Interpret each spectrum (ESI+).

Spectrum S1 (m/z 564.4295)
564.433,100(C30H62NO6S+ (precursor)) 549.429,3 547.402,56(C30H59O6S+ loss of NH3) 477.328,8 445.362,15 379.227,5 379.212,19 361.201,7 289.184,12(C15H29O3S+) 211.026,14 193.016,24 167.179,5(C12H23+) 120.999,24 85.102,3(C6H13+)
Ion formula C30H62NO6S+; adduct and structure open. Estimated probability 0.93. Eluted at 5.9 min.

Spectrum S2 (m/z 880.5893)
880.583,100(C45H87NO13P+ (precursor)) 863.620,8 863.573,16 862.636,21 845.602,6 781.562,8(C41H82O11P+ loss of C4H5NO2) 603.536,96(C39H71O4+) 184.072,18
Lipid: PI 36:2 (C45H83O13P, [M+NH4]+). Only the total of carbons and double bonds is known. Eluted at 5.9 min.

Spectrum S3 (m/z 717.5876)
717.585,100(C40H82N2O6P+ (precursor)) 709.573,5 699.561,22 666.474,2 650.511,2 576.500,3 537.509,4 536.493,3 519.502,6 264.271,4 252.270,1 185.074,2 184.074,35(C5H15NO4P+)
SM 35:1;O2, C40H81N2O6P, [M+H]+; sphingomyelin by its class-specific fragments. Eluted at 5.9 min.

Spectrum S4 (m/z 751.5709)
751.574,100(C41H81N2NaO6P+ (precursor)) 692.500,27(C38H72NNaO6P+ loss of C3H9N) 579.538,3 568.508,15
[M+Na]+ of SM 36:2;O2, C41H81N2O6P. Estimated probability 1.00. Eluted at 6.2 min.

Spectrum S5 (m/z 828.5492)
828.552,100(C46H80NNaO8P+ (precursor)) 770.571,1 769.479,19(C43H71NaO8P+ loss of C3H9N) 645.486,17 623.504,2
C46H80NNaO8P+; most likely C46H80NO8P as [M+Na]+. No structure assigned. Likely class: Glycerophospholipids. Estimated probability 0.92. Eluted at 6.3 min.

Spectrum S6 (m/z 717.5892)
717.591,100(C40H82N2O6P+ (precursor)) 699.582,10(C40H80N2O5P+ loss of H2O) 184.074,82(C5H15NO4P+) 125.001,6
[M+H]+ of SM 35:1;O2, C40H81N2O6P (rule-based lipid annotation). Eluted at 6.3 min.

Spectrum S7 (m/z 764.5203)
623.504,100(C41H67O4+ loss of C2H8NO4P) 579.536,26(C37H71O4+ loss of C6H4NO4P) 184.073,9(C5H15NO4P+)
Ion formula C43H75NO8P+; adduct and structure open. Likely class: Glycerophospholipids. Estimated probability 0.98. Eluted at 6.3 min.

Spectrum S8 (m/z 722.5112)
722.513,100(C41H73NO7P+ (precursor)) 704.491,2 581.492,8 482.272,2 364.262,17 359.260,26(C23H35O3+) 266.288,2 201.164,1(C15H21+) 185.078,2 184.073,3(C5H15NO4P+)
Ion formula C41H73NO7P+; adduct and structure open. Likely class: Glycerophospholipids. Estimated probability 1.00. Eluted at 6.3 min.

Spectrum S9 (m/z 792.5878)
792.588,100(C46H83NO7P+ (precursor)) 784.578,1 783.572,2 760.573,1 759.568,11 758.571,13 651.524,9(C42H69NO4+•) 184.074,27(C5H15NO4P+)
Level 3: PC O-38:6 | C46H82NO7P | [M+H]+. Eluted at 6.4 min.

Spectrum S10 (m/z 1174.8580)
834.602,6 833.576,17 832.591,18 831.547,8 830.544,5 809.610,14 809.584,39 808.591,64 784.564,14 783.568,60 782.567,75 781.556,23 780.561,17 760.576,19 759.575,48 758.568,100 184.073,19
No annotation. Eluted at 6.4 min.

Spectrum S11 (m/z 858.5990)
858.600,100(C50H85NO8P+ (precursor)) 785.590,2 759.568,1(C46H80O6P+ loss of C4H5NO2) 758.571,12 184.074,16(C5H15NO4P+)
phosphatidylcholine; PC 42:8; C50H84NO8P; [M+H]+. Sum composition; the individual chains are not resolved. Eluted at 6.5 min.

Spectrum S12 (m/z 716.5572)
716.557,100(C40H79NO7P+ (precursor)) 575.503,16(C37H67O4+ loss of C3H12NO3P) 184.073,26(C5H15NO4P+)
Level 3: PC O-32:2 | C40H78NO7P | [M+H]+. Eluted at 6.6 min.

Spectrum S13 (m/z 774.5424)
756.541,4 633.524,27(C43H69O3+ loss of C2H8NO4P) 508.284,7(C27H43NO6P+) 390.277,49(C20H41NO4P+) 385.275,98(C25H37O3+) 186.079,11 185.077,29 184.074,100(C5H15NO4P+)
Ion formula C45H77NO7P+; adduct and structure open. Likely class: Glycerophospholipids. Estimated probability 0.99. Eluted at 6.8 min.

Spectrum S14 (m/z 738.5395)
738.545,100(C42H77NO7P+ (precursor)) 720.538,3 597.529,11 378.279,21(C26H36NO+) 361.274,34(C23H37O3+) 293.285,2(C20H37O+) 280.303,2
C42H77NO7P+; most likely C42H76NO7P as [M+H]+. No structure assigned. Likely class: Glycerophospholipids. Estimated probability 0.99. Eluted at 6.9 min.

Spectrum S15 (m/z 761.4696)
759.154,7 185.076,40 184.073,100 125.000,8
Not annotated. Eluted at 6.9 min.

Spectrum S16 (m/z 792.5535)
651.535,100(C43H71O4+ loss of C2H8NO4P) 184.074,34(C5H15NO4P+)
Ion formula C45H79NO8P+; adduct and structure open. Likely class: Glycerophospholipids. Estimated probability 0.99. Eluted at 7.0 min.

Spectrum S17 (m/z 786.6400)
784.085,12 524.372,5(C26H55NO7P+) 184.073,100(C5H15NO4P+) 125.000,10(C2H6O4P+)
Formula only (level 4): ion C45H89NO7P+; adduct uncertain. Eluted at 7.0 min.

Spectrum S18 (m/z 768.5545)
627.534,100(C41H71O4+ loss of C2H8NO4P) 341.305,10(C21H41O3+) 184.074,15(C5H15NO4P+)
Ion formula C43H79NO8P+; adduct and structure open. Likely class: Glycerophospholipids. Estimated probability 0.99. Eluted at 7.1 min.

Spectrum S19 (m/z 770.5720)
629.551,100(C41H73O4+ loss of C2H8NO4P) 184.074,41(C5H15NO4P+)
Ion formula C43H81NO8P+; adduct and structure open. Likely class: Glycerophospholipids. Estimated probability 1.00. Eluted at 7.3 min.

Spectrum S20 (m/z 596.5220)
596.526,22(C36H70NO5+ (precursor)) 579.501,5 561.490,100(C36H65O4+ loss of H2O + NH3) 337.275,18(C21H37O3+) 299.259,19(C18H35O3+)
Best ion formula, uncertain: C36H70NO5+. Eluted at 7.3 min.

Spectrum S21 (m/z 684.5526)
684.557,100(C43H74NO5+ (precursor)) 667.580,3 667.530,54(C43H71O5+ loss of NH3) 649.522,73(C43H69O4+ loss of H2O + NH3) 467.381,3 387.287,16 363.291,7(C23H39O3+) 339.290,8(C21H39O3+) 337.277,14(C24H35N+•) 335.263,5 313.257,8 311.230,5 295.238,6 215.185,4 189.165,5 173.140,4 147.117,4(C11H15+)
Best ion formula, uncertain: C43H74NO5+. Eluted at 7.3 min.

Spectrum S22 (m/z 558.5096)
558.509,12(C33H68NO5+ (precursor)) 523.473,100(C33H63O4+ loss of H2O + NH3) 313.275,20(C19H37O3+) 285.243,17(C17H33O3+)
Best ion formula, uncertain: C33H68NO5+. Eluted at 7.4 min.

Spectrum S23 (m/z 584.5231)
584.527,20(C35H70NO5+ (precursor)) 549.489,100(C35H65O4+ loss of H2O + NH3) 339.290,13(C21H39O3+) 313.274,13(C19H37O3+) 311.259,11(C19H35O3+) 285.243,12(C17H33O3+)
C35H70NO5+; most likely C35H66O5 as [M+NH4]+. No structure assigned. Likely class: Glycerolipids. Estimated probability 1.00. Eluted at 7.4 min.

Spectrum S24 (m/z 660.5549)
660.555,72(C41H74NO5+ (precursor)) 643.531,64(C41H71O5+ loss of NH3) 625.519,100(C41H69O4+ loss of H2O + NH3) 365.303,4 363.292,12(C26H37N+•) 361.277,5 339.289,11(C21H39O3+) 337.275,19(C21H37O3+)
C41H74NO5+; most likely C41H70O5 as [M+NH4]+. No structure assigned. Likely class: Glycerolipids. Estimated probability 1.00. Eluted at 7.5 min.

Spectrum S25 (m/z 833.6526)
833.651,100(C47H91N2NaO6P+ (precursor)) 774.578,21(C44H82NNaO6P+ loss of C3H9N) 650.586,13
[M+Na]+ of SM 42:3;O2, C47H91N2O6P. Estimated probability 0.97. Eluted at 7.6 min.

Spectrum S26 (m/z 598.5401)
598.544,32(C36H72NO5+ (precursor)) 581.512,4(C36H69O5+ loss of NH3) 563.500,100 339.290,26(C21H39O3+) 325.273,8(C20H37O3+) 313.275,6(C19H37O3+) 299.258,24(C18H35O3+)
[M+NH4]+ of DG 15:0_18:1, C36H68O5 (rule-based lipid annotation). Eluted at 7.7 min.

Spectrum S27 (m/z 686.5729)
686.569,100(C43H76NO5+ (precursor)) 669.546,76(C43H73O5+ loss of NH3) 651.535,77(C43H71O4+ loss of H2O + NH3) 389.298,4 387.289,21(C25H39O3+) 339.289,30(C21H39O3+) 337.273,6(C21H37O3+) 315.266,5 313.256,11 295.244,5
Fragments are those of a diacylglycerol. Mass fits DG 18:1_22:5, C43H72O5, as [M+NH4]+. Eluted at 7.7 min.

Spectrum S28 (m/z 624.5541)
624.556,30(C38H74NO5+ (precursor)) 607.526,6 589.519,100(C38H69O4+ loss of H2O + NH3) 339.290,20(C21H39O3+) 337.274,7(C21H37O3+) 327.289,9(C20H39O3+) 325.275,18(C20H37O3+)
DG 35:2, C38H70O5, [M+NH4]+; diacylglycerol by its class-specific fragments. Eluted at 7.8 min.

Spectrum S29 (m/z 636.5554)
636.555,25(C39H74NO5+ (precursor)) 619.529,11(C39H71O5+ loss of NH3) 601.519,100(C39H69O4+ loss of H2O + NH3) 339.290,17(C21H39O3+) 337.274,13(C21H37O3+)
C39H74NO5+; most likely C39H70O5 as [M+NH4]+. No structure assigned. Likely class: Glycerolipids. Estimated probability 0.99. Eluted at 7.8 min.

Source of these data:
Method: positive mode
Run type: pooled QC
Study: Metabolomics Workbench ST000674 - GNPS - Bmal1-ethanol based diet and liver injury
